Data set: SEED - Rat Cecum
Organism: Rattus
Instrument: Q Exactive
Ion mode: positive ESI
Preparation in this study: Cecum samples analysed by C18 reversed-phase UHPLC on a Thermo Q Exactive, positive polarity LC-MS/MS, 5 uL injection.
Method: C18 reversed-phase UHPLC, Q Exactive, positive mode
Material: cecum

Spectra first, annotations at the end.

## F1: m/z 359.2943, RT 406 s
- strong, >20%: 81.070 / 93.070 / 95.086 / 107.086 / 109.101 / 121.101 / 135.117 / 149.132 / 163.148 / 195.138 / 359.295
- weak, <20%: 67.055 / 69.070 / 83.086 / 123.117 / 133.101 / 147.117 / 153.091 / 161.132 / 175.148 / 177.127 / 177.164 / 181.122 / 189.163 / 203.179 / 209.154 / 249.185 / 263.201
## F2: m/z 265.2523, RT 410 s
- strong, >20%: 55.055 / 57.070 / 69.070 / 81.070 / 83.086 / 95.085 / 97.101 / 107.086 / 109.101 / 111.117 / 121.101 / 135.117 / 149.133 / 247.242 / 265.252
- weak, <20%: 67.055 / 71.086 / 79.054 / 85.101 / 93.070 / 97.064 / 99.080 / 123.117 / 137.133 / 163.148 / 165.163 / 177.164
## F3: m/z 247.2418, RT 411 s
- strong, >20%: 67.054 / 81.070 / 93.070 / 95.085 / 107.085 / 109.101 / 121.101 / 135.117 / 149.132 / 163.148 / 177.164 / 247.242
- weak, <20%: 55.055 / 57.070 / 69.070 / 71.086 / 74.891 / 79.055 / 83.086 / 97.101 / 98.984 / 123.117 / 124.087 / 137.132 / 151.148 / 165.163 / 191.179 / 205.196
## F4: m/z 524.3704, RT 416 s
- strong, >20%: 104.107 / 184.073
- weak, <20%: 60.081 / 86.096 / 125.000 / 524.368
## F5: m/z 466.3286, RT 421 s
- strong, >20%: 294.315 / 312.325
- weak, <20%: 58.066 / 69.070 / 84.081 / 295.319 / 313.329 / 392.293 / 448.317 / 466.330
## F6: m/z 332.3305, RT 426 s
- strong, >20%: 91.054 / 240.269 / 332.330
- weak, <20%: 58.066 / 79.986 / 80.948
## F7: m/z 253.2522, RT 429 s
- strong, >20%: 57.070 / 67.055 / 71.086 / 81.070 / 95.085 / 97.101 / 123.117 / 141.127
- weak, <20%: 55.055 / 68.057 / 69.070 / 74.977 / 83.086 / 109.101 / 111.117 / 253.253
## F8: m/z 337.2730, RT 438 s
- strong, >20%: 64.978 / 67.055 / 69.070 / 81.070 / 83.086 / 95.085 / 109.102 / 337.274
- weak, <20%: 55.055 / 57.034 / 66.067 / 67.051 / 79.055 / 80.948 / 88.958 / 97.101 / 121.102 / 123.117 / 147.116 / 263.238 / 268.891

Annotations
F1 (359.2943): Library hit: Lithocholic acid; C24H40O3; [M+H-H2O]+; CC(CCC(=O)O)C1CCC2C3CCC4CC(O)CCC4(C)C3CCC12C.
F2 (265.2523): Fragment formulas: 95.085 C7H11+, 83.086 C6H11+, 81.070 C6H9+, 69.070 C5H9+. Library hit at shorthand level: FA 18:1 | C18H34O2 | [M+H-H2O]+. The chain is known only by its carbons and double bonds.
F3 (247.2418): Main product ions: 135.117 C10H15+, 121.101 C9H13+. Composition C18H31+; not identified further.
F4 (524.3704): LPC 18:0, C26H54NO7P, [M+H]+; lysophosphatidylcholine by its class-specific fragments.
F5 (466.3286): Assigned ions: 312.325 C20H42NO+, 294.315 C20H40N+. Ion C23H49NO6P+, likely [M+H]+ of C23H48NO6P; structure open. Class: Glycerophospholipids.
Candidates for C23H48NO6P [M+H]+, with the chance of each: CCCCCCCCC=CCCCCCCCCNCCOP(=O)(O)OCC(O)CO (in silico), p=9% | not listed, p=91%
F6 (332.3305): Assigned ions: 240.269 C16H34N+, 91.054 C7H7+. Benzyl-dimethyl-tetradecylammonium, CCCCCCCCCCCCCC[N+](C)(C)Cc1ccccc1 or a close isomer (C23H42N, [M]+).
Candidates for C23H42N [M]+, with the chance of each: Benzyl-dimethyl-tetradecylammonium, CCCCCCCCCCCCCC[N+](C)(C)Cc1ccccc1, p=94% | not listed, p=6%
F7 (253.2522): Fragment formulas: 71.086 C5H11+, 57.070 C4H9+. Composition C17H33O+; not identified further.
F8 (337.2730): Fragments: 109.102 C8H13+, 95.085 C7H11+, 81.070 C6H9+. Composition C21H37O3+; not identified further.
